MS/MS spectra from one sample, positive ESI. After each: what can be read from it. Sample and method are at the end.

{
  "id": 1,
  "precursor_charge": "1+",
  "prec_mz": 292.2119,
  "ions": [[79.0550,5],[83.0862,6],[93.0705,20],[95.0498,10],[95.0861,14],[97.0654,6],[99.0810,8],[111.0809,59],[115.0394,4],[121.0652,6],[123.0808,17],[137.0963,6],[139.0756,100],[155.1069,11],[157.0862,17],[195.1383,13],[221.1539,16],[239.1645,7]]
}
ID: Likely formula C14H26O5 ([M+NH4]+, ion C14H30NO5+). Estimated probability 0.94. RT = 279 s.
Possible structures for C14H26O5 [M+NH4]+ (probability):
  CCCCCC(O)C1CC(O)C(CCCC(=O)O)O1, p=0.15
  none of these, p=0.85

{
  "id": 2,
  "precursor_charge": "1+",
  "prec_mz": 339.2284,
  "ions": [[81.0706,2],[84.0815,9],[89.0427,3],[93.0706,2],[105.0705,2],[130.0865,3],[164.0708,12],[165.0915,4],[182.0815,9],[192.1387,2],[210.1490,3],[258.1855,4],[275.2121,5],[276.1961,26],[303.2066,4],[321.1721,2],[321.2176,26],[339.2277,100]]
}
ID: Ion formula C18H31N2O4+; adduct and structure open. Estimated probability 0.99. RT = 281 s

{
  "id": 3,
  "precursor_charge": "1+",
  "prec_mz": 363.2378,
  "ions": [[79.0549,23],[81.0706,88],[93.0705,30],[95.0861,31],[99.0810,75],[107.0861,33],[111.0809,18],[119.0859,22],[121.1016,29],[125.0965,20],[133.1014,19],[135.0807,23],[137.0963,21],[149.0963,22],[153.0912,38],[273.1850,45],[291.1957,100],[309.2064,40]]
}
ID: Likely formula C18H34O7 ([M+H]+, ion C18H35O7+). Estimated probability 0.97. RT = 283 s

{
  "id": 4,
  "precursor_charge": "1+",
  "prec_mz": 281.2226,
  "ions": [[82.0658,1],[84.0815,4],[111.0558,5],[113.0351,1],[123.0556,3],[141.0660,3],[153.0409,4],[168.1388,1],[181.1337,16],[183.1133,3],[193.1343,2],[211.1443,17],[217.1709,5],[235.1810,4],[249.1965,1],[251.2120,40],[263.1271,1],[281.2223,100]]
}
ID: Ion formula C16H29N2O2+; adduct and structure open. Estimated probability 0.93. RT = 284 s

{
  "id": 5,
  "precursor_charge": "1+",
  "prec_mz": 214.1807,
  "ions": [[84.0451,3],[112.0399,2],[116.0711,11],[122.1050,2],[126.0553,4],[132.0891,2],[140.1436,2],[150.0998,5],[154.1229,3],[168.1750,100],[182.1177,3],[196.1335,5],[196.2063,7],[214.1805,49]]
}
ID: Likely formula C12H23NO2 ([M+H]+, ion C12H24NO2+). Likely class: Carboxylic acids and derivatives. Estimated probability 0.98. RT = 286 s.
Possible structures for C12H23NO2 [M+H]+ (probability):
  1-(3-methylbutylamino)cyclohexane-1-carboxylic acid, CC(C)CCNC1(C(=O)O)CCCCC1, p=0.09
  1-heptan-2-ylpyrrolidine-2-carboxylic acid, CCCCCC(C)N1CCCC1C(=O)O, p=0.05
  CCC=CCCCNC(C(=O)O)C(C)C, p=0.05
  none of these, p=0.81

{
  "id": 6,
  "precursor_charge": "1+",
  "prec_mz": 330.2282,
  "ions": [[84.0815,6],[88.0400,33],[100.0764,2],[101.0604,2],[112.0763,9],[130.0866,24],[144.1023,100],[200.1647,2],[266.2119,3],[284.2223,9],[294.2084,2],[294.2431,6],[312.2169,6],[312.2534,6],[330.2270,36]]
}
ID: Likely formula C17H31NO5 ([M+H]+, ion C17H32NO5+). Estimated probability 0.71. RT = 288 s

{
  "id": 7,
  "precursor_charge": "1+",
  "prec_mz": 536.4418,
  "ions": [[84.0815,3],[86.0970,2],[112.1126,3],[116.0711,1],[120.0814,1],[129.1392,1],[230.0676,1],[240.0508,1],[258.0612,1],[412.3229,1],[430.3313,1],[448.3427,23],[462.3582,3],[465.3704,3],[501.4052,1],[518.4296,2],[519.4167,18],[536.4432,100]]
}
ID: Likely formula C31H57N3O4 ([M+H]+, ion C31H58N3O4+). Likely class: Steroids and steroid derivatives. Estimated probability 0.97. RT = 289 s.
Possible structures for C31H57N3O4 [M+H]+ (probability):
  CC(CCC(=O)NCCCNCCCCN)C1CCC2C3C(O)C(O)C4CC(O)CCC4(C)C3CCC12C (in silico), p=0.14
  CC(CCC(=O)NCCCCNCCCN)C1CCC2C3C(O)C(O)C4CC(O)CCC4(C)C3CCC12C (in silico), p=0.05
  Spermidine-CA, CC(CCC(=O)NCCCNCCCCN)C1CCC2C3C(O)CC4CC(O)CCC4(C)C3CC(O)C12C (in silico), p=0.03
  none of these, p=0.78

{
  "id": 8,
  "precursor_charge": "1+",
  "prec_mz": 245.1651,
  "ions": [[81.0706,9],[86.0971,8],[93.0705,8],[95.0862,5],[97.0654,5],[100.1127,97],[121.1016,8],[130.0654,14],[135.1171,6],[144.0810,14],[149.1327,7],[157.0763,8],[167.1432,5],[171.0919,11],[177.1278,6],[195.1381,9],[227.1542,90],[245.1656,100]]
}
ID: Likely formula C15H20N2O ([M+H]+, ion C15H21N2O+). Estimated probability 0.88. RT = 290 s.
Possible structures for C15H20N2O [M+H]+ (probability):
  1-(1H-indol-3-yl)-2-(3-methylbutylamino)ethanone, CC(C)CCNCC(=O)c1c[nH]c2ccccc12, p=0.24
  1-(1H-indol-3-yl)-2-(pentylamino)ethanone, CCCCCNCC(=O)c1c[nH]c2ccccc12, p=0.09
  CCC(C)CNCC(=O)c1c[nH]c2ccccc12 (in silico), p=0.03
  none of these, p=0.64

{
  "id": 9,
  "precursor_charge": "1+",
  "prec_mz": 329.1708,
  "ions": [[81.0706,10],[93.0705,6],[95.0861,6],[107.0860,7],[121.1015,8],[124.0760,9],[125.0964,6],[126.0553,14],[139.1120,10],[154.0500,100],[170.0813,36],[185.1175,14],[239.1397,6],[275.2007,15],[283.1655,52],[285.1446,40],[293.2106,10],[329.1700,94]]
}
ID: Ion formula C15H25N2O6+; adduct and structure open. Estimated probability 0.99. RT = 291 s

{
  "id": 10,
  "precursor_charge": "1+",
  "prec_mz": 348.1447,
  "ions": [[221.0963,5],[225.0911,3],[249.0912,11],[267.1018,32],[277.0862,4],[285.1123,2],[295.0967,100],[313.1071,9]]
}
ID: Ion formula C18H22NO6+; adduct and structure open. Estimated probability 0.99. RT = 293 s

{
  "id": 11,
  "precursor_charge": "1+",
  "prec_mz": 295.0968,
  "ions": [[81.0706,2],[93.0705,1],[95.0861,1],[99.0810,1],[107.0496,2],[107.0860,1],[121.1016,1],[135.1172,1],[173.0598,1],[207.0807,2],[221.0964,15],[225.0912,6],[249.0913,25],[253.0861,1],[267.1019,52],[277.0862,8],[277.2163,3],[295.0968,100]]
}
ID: Ion formula C18H15O4+; adduct and structure open. Estimated probability 1.00. RT = 293 s

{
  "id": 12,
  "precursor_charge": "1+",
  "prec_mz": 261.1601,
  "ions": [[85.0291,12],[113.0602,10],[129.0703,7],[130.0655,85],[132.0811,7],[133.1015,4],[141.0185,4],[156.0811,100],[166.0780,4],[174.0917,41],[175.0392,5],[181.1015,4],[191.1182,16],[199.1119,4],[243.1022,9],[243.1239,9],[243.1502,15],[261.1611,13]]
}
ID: Ion formula C15H21N2O2+; adduct and structure open. Likely class: Indoles and derivatives. Estimated probability 1.00. RT = 294 s

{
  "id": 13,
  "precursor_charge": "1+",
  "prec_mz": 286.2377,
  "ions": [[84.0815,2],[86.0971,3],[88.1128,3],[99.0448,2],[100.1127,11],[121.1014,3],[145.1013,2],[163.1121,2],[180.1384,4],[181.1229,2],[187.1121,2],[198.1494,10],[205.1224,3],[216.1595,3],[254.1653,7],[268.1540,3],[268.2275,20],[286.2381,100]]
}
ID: Tentative composition C16H32NO3+. Estimated probability 0.70. RT = 295 s

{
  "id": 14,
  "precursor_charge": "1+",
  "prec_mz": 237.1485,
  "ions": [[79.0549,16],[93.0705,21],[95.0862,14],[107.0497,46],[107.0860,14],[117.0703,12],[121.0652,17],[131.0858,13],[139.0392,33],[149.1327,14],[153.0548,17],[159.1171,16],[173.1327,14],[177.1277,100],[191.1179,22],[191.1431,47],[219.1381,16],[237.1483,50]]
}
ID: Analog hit: 3a-hydroxy-3,5a,9-trimethyl-2H,3H,3aH,4H,5H,5aH,6H,7H,8H,9bH-naphtho[1,2-b]furan-2-one | CC1=C2C3OC(=O)C(C)C3(O)CCC2(C)CCC1 | [M+H]+ | delta -14.0157 | -CH2. Likely C14H20O3, observed as [M+H]+. The scaffold is a hypothesis. RT = 298 s

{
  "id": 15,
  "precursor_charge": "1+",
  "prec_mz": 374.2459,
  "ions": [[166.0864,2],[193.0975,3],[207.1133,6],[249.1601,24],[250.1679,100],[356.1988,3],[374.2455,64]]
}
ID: Unassigned. RT = 298 s

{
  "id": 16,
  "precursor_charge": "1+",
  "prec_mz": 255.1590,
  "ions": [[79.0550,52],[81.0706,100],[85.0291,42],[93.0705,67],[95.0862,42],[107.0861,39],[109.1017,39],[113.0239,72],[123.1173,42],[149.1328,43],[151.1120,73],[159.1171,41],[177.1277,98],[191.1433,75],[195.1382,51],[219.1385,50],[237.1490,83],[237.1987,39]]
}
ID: Ion formula C14H23O4+; adduct and structure open. Estimated probability 0.98. RT = 299 s

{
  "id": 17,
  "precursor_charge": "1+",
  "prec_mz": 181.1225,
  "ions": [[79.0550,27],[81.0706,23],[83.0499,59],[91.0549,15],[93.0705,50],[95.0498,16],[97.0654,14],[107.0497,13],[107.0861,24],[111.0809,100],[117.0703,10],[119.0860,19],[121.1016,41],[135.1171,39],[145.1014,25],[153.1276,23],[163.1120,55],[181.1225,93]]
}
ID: Ion formula C11H17O2+; adduct and structure open. Estimated probability 1.00. RT = 301 s

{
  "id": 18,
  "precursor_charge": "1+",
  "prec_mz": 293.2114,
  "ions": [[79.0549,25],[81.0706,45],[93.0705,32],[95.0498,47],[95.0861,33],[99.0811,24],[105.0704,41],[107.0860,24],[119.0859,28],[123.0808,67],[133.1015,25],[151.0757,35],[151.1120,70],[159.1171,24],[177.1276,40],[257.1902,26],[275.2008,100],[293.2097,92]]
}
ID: Not annotated. RT = 301 s

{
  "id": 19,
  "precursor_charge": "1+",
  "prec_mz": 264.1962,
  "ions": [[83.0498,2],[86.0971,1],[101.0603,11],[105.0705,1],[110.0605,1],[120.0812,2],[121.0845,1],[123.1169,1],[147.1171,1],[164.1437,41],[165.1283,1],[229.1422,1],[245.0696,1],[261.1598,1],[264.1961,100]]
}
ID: Ion formula C16H26NO2+; adduct and structure open. Estimated probability 0.99. RT = 303 s

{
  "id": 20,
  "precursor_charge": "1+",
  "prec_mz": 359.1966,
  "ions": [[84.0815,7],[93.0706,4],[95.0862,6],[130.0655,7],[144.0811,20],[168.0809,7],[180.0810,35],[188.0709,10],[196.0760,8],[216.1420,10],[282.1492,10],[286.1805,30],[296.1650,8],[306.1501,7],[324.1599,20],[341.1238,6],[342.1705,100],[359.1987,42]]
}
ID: Ion formula C20H27N2O4+; adduct and structure open. Estimated probability 0.97. RT = 303 s

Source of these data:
Sample origin: Mus musculus
Instrument: Q Exactive
Study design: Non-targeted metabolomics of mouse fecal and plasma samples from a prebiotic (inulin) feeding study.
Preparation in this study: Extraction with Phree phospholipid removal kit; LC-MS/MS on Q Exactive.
Treatment: inulin prebiotic
Extract: Phree phospholipid removal kit
Material: feces
Project: Plasma and Fecal Samples
Tags: metabolomics, plasma
